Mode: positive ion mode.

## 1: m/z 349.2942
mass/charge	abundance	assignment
89.0596	999
133.0857	402
195.1223	256	C8H19O5+
85.1011	192	C6H13+
177.1120	71
107.0701	63	C4H11O3+
151.0961	59	C6H15O4+
99.1162	23
81.0698	22
97.1010	19
95.0855	17
121.1009	14
243.2317	13
83.0855	13
87.0439	13
155.1790	13
130.0858	11
ID: Composition C19H41O5+; not identified further. Likely class: Organooxygen compounds. Confidence 1.00. Retention 10.6 min.

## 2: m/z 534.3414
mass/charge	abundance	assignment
443.3147	999	C28H43O4+ (loss of C2H5NO3)
389.2316	786	C23H33O5+
225.1479	711	C13H21O3+
517.3148	536	C30H45O7+ (loss of NH3)
305.1736	487	C18H25O4+
443.2426	474
499.3038	363	C30H43O6+ (loss of H2O + NH3)
433.2576	350	C25H37O6+
181.1217	346	C11H17O2+
359.1850	337	C21H27O5+
415.2466	277	C25H35O5+
471.3092	263	C29H43O5+ (loss of CH5NO2)
121.1009	259	C9H13+
139.1114	220	C9H15O+
453.2993	213	C29H41O4+ (loss of CH7NO3)
294.1815	195	C17H26O4+•
369.2422	189	C24H33O3+
95.0853	171	C7H11+
ID: Likely formula C30H44O7 ([M+NH4]+, ion C30H48NO7+). Confidence 0.96. Retention 10.7 min.

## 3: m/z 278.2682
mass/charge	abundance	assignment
107.0701	999	C4H11O3+
89.0596	690
261.2420	211	C15H33O3+ (loss of NH3)
85.1011	191	C6H13+
99.1167	21
95.0854	13
81.0699	12
155.1783	12
97.1010	12
130.0861	10
ID: Likely formula C15H32O3 ([M+NH4]+, ion C15H36NO3+). Likely class: Organooxygen compounds. Confidence 0.97. Retention 10.7 min.
Structure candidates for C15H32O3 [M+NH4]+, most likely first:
  2-(2-undecoxyethoxy)ethanol, CCCCCCCCCCCOCCOCCO (0.40)
  2-[2-(9-methyldecoxy)ethoxy]ethanol, CC(C)CCCCCCCCOCCOCCO (0.05)
  other (0.55)

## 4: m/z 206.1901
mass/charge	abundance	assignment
94.0650	999	C6H8N+
206.1896	335	precursor
116.0528	161
191.1428	39
75.0996	15
88.9213	15
ID: Likely formula C14H23N ([M+H]+, ion C14H24N+). Confidence 0.95. Retention 10.7 min.

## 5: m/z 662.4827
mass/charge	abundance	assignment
277.2154	999	C18H29O2+
87.0440	671	C4H7O2+
233.1895	605	C16H25O+
89.0596	400
147.0802	368	C10H11O+
133.0856	319
131.0700	311	C6H11O3+
121.0645	259	C8H9O+
175.0961	190	C8H15O4+
149.0957	175	C10H13O+
165.0908	162	C10H13O2+
521.4532	160
399.2365	140
259.2050	108	C18H27O+
163.1115	101	C11H15O+
135.0805	101	C9H11O+
313.2028	93
191.1066	88	C12H15O2+
ID: Likely formula C35H64O10 ([M+NH4]+, ion C35H68NO10+). Confidence 0.95. Retention 10.8 min.

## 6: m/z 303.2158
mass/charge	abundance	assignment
89.0232	999	C3H5O3+
145.0857	279	C7H13O3+
95.0854	67	C7H11+
145.1008	53	C11H13+
285.2205	51
133.1008	45	C10H13+
107.0851	43	C8H11+
121.1008	42	C9H13+
271.1685	38
159.1164	37
109.1009	37
119.0853	36
93.0699	34
147.1165	33
81.0699	33
105.0697	28
135.1165	27
171.1160	25
ID: Likely formula C16H30O5 ([M+H]+, ion C16H31O5+). Confidence 0.94. Retention 10.8 min.

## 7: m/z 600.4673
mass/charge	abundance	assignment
89.0596	999	C4H9O2+
133.0856	529	C6H13O3+
85.1011	167	C6H13+
177.1119	146	C8H17O4+
117.0907	73	C6H13O2+
257.2469	63	C16H33O2+
583.4421	62	C30H63O10+ (loss of NH3)
87.0440	61	C4H7O2+
111.1165	42	C8H15+
301.2725	41	C18H37O3+
415.2536	35
97.1011	35
107.0852	33
529.3065	31
93.0697	28
105.0699	27
221.1375	27
447.3474	27
ID: Likely formula C30H62O10 ([M+NH4]+, ion C30H66NO10+). Likely class: Organooxygen compounds. Confidence 0.95. Retention 10.8 min.
Structure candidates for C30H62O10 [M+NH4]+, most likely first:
  CCCCCCCCCCOCC(C)OCC(C)OCCOCCOCCOCCOCCOCCOCCO (0.51)
  Polidocanol, CCCCCCCCCCCCOCCOCCOCCOCCOCCOCCOCCOCCOCCO (0.03)
  other (0.46)

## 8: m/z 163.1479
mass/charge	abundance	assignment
121.1009	999	C9H13+ (loss of C3H6)
107.0853	847	C8H11+ (loss of C4H8)
163.1478	795	precursor
93.0697	535	C7H9+ (loss of C5H10)
135.1165	248	C10H15+ (loss of C2H4)
79.0542	190	C6H7+ (loss of C6H12)
91.0539	75	C7H7+ (loss of C5H12)
105.0697	73	C8H9+ (loss of C4H10)
80.9478	70
95.0852	45	C7H11+ (loss of C5H8)
81.0698	44	C6H9+ (loss of C6H10)
119.0854	31
145.1008	28
83.0855	23
105.0335	21
135.0801	19
ID: Composition C12H19+; not identified further. Confidence 1.00. Retention 10.8 min.

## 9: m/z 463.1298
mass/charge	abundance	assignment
299.0607	999	C16H13NO3S+•
223.0633	672
225.0427	547
355.0693	204
167.0552	181
91.0574	159	C4H11S+
285.0088	143
227.0221	97
281.0502	95
283.0300	94
297.0823	80
149.0446	71
109.1014	65	C8H13+
107.0853	58	C8H11+
81.0698	56	C6H9+
95.0855	56	C7H11+
133.0644	53	C9H9O+
123.0801	52	C8H11O+
ID: Composition C23H22F3N2O3S+; not identified further. Confidence 0.97. Retention 10.9 min.

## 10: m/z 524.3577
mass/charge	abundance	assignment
237.1116	999	C13H17O4+
293.1737	449	C17H25O4+
209.1168	410	C12H17O3+
197.1531	280	C12H21O2+
311.1841	279	C17H27O5+
141.0907	171	C8H13O2+
181.0491	105	C9H9O4+
255.1219	81	C13H19O5+
191.1062	56	C12H15O2+
123.0801	45	C8H11O+
219.1012	39
153.0543	38
265.1790	34
95.0853	28
447.3452	17
181.1219	15
111.0436	13
195.1009	10
ID: Ion formula probably C29H50NO7+. Confidence 0.85. Retention 10.9 min.

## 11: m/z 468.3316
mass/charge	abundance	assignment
143.0701	999	C7H11O3+
433.2942	740	C26H41O5+ (loss of H2O + NH3)
89.0596	476
81.0698	353	C6H9+
133.0857	346
95.0854	342	C7H11+
107.0852	336	C8H11+
109.1010	326	C8H13+
125.0596	277	C7H9O2+
121.1009	255	C9H13+
135.1165	250	C10H15+
93.0698	249	C7H9+
119.0852	240	C9H11+
83.0491	228	C5H7O+
145.1009	221	C11H13+
97.0647	214	C6H9O+
123.0802	210	C8H11O+
105.0697	197	C8H9+
ID: Composition C26H46NO6+; not identified further. Confidence 0.99. Retention 10.9 min.

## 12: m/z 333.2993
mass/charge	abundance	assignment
89.0596	999
151.0963	513	C6H15O4+
85.1012	280	C6H13+
133.0857	178
107.0701	57	C4H11O3+
109.1011	35
95.0853	32
119.0855	32
83.0855	26
121.1009	25
107.0853	24
81.0700	22
157.1008	21
104.9679	20
273.2194	20
97.1011	19
130.0861	17
105.0697	17
ID: Composition C19H41O4+; not identified further. Likely class: Organooxygen compounds. Confidence 1.00. Retention 11.0 min.

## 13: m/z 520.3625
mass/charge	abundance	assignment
209.1528	999	C13H21O2+
153.0907	764	C9H13O2+
327.1951	617
285.1842	549	C19H25O2+
210.1565	487
345.2058	477	C21H29O4+
401.2673	398	C25H37O4+
238.1147	328
271.1311	322
209.1170	310	C12H17O3+
210.1206	306
391.2095	297	C22H31O6+
107.0852	297	C8H11+
315.1950	285	C20H27O3+
109.1009	276	C8H13+
95.0854	261	C7H11+
223.0961	253	C12H15O4+
133.1010	246	C10H13+
ID: Likely formula C30H46O6 ([M+NH4]+, ion C30H50NO6+). Confidence 0.94. Retention 11.0 min.

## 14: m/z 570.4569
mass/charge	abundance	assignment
89.0596	999	C4H9O2+
133.0857	607	C6H13O3+
227.2004	360	C14H27O2+
177.1120	203	C8H17O4+
85.1011	168	C6H13+
553.4303	96	C29H61O9+ (loss of NH3)
371.2269	72	C16H35O9+
350.9383	68
117.0907	67	C6H13O2+
87.0439	60	C4H7O2+
271.2625	59	C17H35O2+
97.1010	55	C7H13+
193.1017	54	C15H13+
81.0699	51	C6H9+
109.1009	50	C8H13+
95.0853	46	C7H11+
83.0856	46	C6H11+
107.0853	44	C8H11+
ID: Likely formula C29H60O9 ([M+NH4]+, ion C29H64NO9+). Likely class: Organooxygen compounds. Confidence 0.95. Retention 11.1 min.
Structure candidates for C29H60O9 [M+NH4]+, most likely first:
  CCCCCCCCCCCCCOCCOCCOCCOCCOCCOCCOCCOCCO (0.30)
  CC(C)CCCCCCCCCCOCCOCCOCCOCCOCCOCCOCCOCCO (0.07)
  other (0.63)

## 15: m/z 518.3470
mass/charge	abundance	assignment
221.1168	999	C13H17O3+
85.0284	576	C4H5O2+
501.3196	224	C30H45O6+ (loss of NH3)
165.0907	170	C10H13O2+
175.1116	169	C12H15O+
277.1790	157	C17H25O3+
237.1114	113	C13H17O4+
109.1011	107	C8H13+
209.1160	104	C12H17O3+
399.2524	94	C25H35O4+
81.0697	86	C6H9+
121.1013	86	C9H13+
207.1008	85	C12H15O3+
119.0854	83	C9H11+
137.0959	80	C9H13O+
107.0855	76	C8H11+
203.1062	76	C13H15O2+
93.0699	72	C7H9+
ID: Likely formula C30H44O6 ([M+NH4]+, ion C30H48NO6+). Confidence 0.96. Retention 11.1 min.

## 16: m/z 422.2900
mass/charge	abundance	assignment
155.1428	999	C10H19O+
149.0231	603	C8H5O3+
81.0699	366	C6H9+
251.0462	260
123.1168	213	C9H15+
127.1117	163	C8H15O+
109.1010	136	C8H13+
95.0854	122	C7H11+
89.0596	115
87.0440	87	C4H7O2+
101.0597	81	C5H9O2+
163.0963	79	C7H15O4+
195.1220	78	C8H19O5+
119.0851	75	C9H11+
85.1012	74	C6H13+
113.0962	63	C7H13O+
171.1380	62	C10H19O2+
107.0853	61	C8H11+
ID: Ion formula probably C24H40NO5+. Confidence 0.84. Retention 11.1 min.

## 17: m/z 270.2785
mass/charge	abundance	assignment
270.2784	999	precursor
158.1537	261	C9H20NO+
148.0754	21
120.0440	18
130.1590	11	C8H20N+
241.1440	10
151.1479	8
109.1011	6
214.2157	6
214.1580	6
ID: Likely formula C17H35NO ([M+H]+, ion C17H36NO+). Confidence 0.89. Retention 11.2 min.
Structure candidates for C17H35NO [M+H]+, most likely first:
  N-octylnonanamide, CCCCCCCCNC(=O)CCCCCCCC (0.42)
  7-methyl-N-octyloctanamide, CCCCCCCCNC(=O)CCCCCC(C)C (0.04)
  other (0.54)

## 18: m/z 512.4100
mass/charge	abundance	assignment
89.0596	999
133.0856	519
85.1012	195	C6H13+
177.1119	185
495.3871	156
327.2006	86
97.1009	81	C7H13+
91.0541	60	C7H7+
257.2470	57	C16H33O2+
301.2728	55	C18H37O3+
117.0910	48	C6H13O2+
95.0854	46	C7H11+
81.0699	28
99.1166	27
107.0851	26
239.1499	26
147.1168	25
273.0264	25
ID: Precursor ion composition C33H54NO3+; no structure assigned. Retention 11.4 min.

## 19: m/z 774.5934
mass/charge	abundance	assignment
89.0596	999	C4H9O2+
133.0858	551	C6H13O3+
85.1012	196	C6H13+
177.1116	183	C8H17O4+
104.1068	134
87.0440	122	C4H7O2+
774.5912	104	precursor
117.0908	90	C6H13O2+
184.0733	76
97.1010	56	C7H13+
83.0854	35
299.2957	24
130.0862	24
161.1170	23
355.0721	22
533.0743	20
131.0697	18
225.0436	17
ID: Likely formula C39H80O13 ([M+NH4]+, ion C39H84NO13+). Likely class: Organooxygen compounds. Confidence 0.97. Retention 11.5 min.
Structure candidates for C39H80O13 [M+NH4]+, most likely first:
  CCCCCCCCCCCCCCCOCCOCCOCCOCCOCCOCCOCCOCCOCCOCCOCCOCCO (0.49)
  other (0.51)

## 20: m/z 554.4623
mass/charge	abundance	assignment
89.0596	999
133.0857	584
177.1122	171
85.1012	161	C6H13+
537.4352	123	C29H61O8+ (loss of NH3)
327.2010	115	C14H31O8+
97.1010	64	C7H13+
418.9957	58
299.2935	46	C19H39O2+
343.3207	44
117.0910	42	C6H13O2+
87.0441	41	C4H7O2+
91.0574	40
83.0855	38
196.9954	36
223.0642	33
111.1168	29
273.0266	29
ID: Likely formula C29H60O8 ([M+NH4]+, ion C29H64NO8+). Likely class: Organooxygen compounds. Confidence 0.98. Retention 11.5 min.
Structure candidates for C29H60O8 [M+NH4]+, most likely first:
  CCCCCCCCCCCCCCCOCCOCCOCCOCCOCCOCCOCCO (0.48)
  other (0.52)

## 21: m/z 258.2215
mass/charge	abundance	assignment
148.1118	999	C10H14N+
258.2211	238	precursor
106.0650	202	C7H8N+
109.1010	15
123.1167	12
95.0854	11
160.1121	10
ID: Composition C18H28N+; not identified further. Confidence 1.00. Retention 11.7 min.

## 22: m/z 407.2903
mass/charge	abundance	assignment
407.2900	999	precursor
365.2797	580	C21H37N2O3+ (loss of C2H2O)
352.2840	199	C21H38NO3+ (loss of C2HNO)
81.0700	167	C6H9+
347.2693	162	C21H35N2O2+ (loss of C2H4O2)
335.2695	130	C20H35N2O2+ (loss of C3H4O2)
95.0852	126	C7H11+
109.1014	121	C8H13+
333.2541	117	C20H33N2O2+ (loss of C3H6O2)
252.1964	114
212.1638	106	C12H22NO2+
93.0699	106	C7H9+
107.0856	104	C8H11+
348.2521	84	C21H34NO3+ (loss of C2H5NO)
375.2626	82	C22H35N2O3+ (loss of CH4O)
135.1162	81	C10H15+
315.2432	80	C20H31N2O+ (loss of C3H8O3)
83.0855	76	C6H11+
ID: Composition C23H39N2O4+; not identified further. Confidence 0.92. Retention 11.7 min.

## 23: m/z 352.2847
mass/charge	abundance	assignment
352.2849	999	precursor
252.1953	679	C15H26NO2+
212.1640	595	C12H22NO2+
126.1277	478	C8H16N+
166.1585	369	C11H20N+
95.0854	199	C7H11+
109.1011	185	C8H13+
81.0698	181	C6H9+
154.1226	158	C9H16NO+
93.0700	137	C7H9+
180.1383	136	C11H18NO+
240.1584	127	C13H22NO3+
334.2721	117
220.1702	106	C14H22NO+
96.0807	105	C6H10N+
107.0856	104	C8H11+
79.0544	93	C6H7+
83.0857	64	C6H11+
ID: Composition C21H38NO3+; not identified further. Confidence 0.99. Retention 11.7 min.

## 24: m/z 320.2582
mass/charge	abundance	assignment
288.2315	999	C19H30NO+ (loss of CH4O)
320.2580	874	precursor
148.1119	550	C10H14N+
256.2056	321	C18H26N+ (loss of C2H8O2)
99.0803	182	C6H11O+
202.1587	174	C14H20N+
129.0907	72	C7H13O2+
106.0651	33
195.1746	30
160.1118	27
163.1476	26
121.1009	25
107.0851	24
158.0958	22
146.0962	22
75.0441	21
184.1117	21
244.1695	20
ID: Composition C20H34NO2+; not identified further. Confidence 1.00. Retention 11.7 min.

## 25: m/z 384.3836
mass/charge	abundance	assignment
366.3726	999	C24H48NO+ (loss of H2O)
338.3402	696	C22H44NO+ (loss of C2H6O)
83.0857	569	C6H11+
97.1010	565	C7H13+
95.0856	515	C7H11+
349.3459	430	C24H45O+ (loss of H2O + NH3)
109.1012	401	C8H13+
81.0698	322	C6H9+
92.0524	302
331.3354	276	C24H43+ (loss of 2 H2O + NH3)
111.1168	275	C8H15+
135.1164	273	C10H15+
123.1163	250	C9H15+
321.3149	235	C22H41O+ (loss of C2H9NO)
149.1323	228	C11H17+
111.0801	216	C7H11O+
303.3031	138	C22H39+ (loss of C2H11NO2)
85.1011	132	C6H13+
ID: Composition C24H50NO2+; not identified further. Likely class: Fatty Acyls. Confidence 1.00. Retention 11.7 min.

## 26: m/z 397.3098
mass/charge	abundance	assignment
397.3094	999	precursor
341.2473	753	C23H33O2+ (loss of C4H8)
285.1846	300	C19H25O2+
111.0805	240	C7H11O+
229.1229	149	C15H17O2+
167.1430	124	C11H19O+
109.1011	66	C8H13+
179.1436	62	C12H19O+
95.0852	62	C7H11+
83.0857	56	C6H11+
211.1106	48	C15H15O+
149.1329	41	C11H17+
81.0700	38	C6H9+
139.1481	38	C10H19+
257.1889	35	C18H25O+
151.1117	34	C10H15O+
91.9140	30
117.9026	29
ID: Ion formula probably C27H41O2+. Confidence 0.85. Retention 11.8 min.

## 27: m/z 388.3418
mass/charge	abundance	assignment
147.0649	999	C6H11O4+
129.0543	867	C6H9O3+
111.0439	503	C6H7O2+
101.0595	369	C5H9O2+
259.1898	53	C14H27O4+
83.0491	49	C5H7O+
241.1793	43
ID: Composition C22H46NO4+; not identified further. Confidence 1.00. Retention 11.9 min.

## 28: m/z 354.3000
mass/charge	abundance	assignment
212.1641	999	C12H22NO2+
168.1744	667	C11H22N+
354.3002	400	precursor
103.0752	265	C5H11O2+
180.1379	177	C11H18NO+
95.0854	163	C7H11+
81.0699	112	C6H9+
84.0444	106	C4H6NO+
109.1010	86	C8H13+
162.1277	45	C11H16N+
135.1167	44	C10H15+
336.2894	41	C21H38NO2+ (loss of H2O)
82.0652	40	C5H8N+
152.1432	16
121.1009	16
93.0696	16
87.0441	16
326.3054	15
ID: Composition C21H40NO3+; not identified further. Confidence 0.95. Retention 12.2 min.

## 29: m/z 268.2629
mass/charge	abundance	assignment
268.2628	999	precursor
84.0808	325	C5H10N+
240.2680	236	C16H34N+ (loss of CO)
97.1010	119	C7H13+
83.0855	111	C6H11+
109.1011	108	C8H13+
123.1168	86	C9H15+
95.0856	67	C7H11+
111.1167	59	C8H15+
210.2212	45	C14H28N+ (loss of C3H6O)
81.0698	45	C6H9+
137.1321	39	C10H17+
107.0854	31	C8H11+
93.0699	17	C7H9+
86.0598	17	C4H8NO+
121.1009	17	C9H13+
98.9840	16
85.1008	16	C6H13+
ID: Composition C17H34NO+; not identified further. Confidence 0.94. Retention 12.4 min.
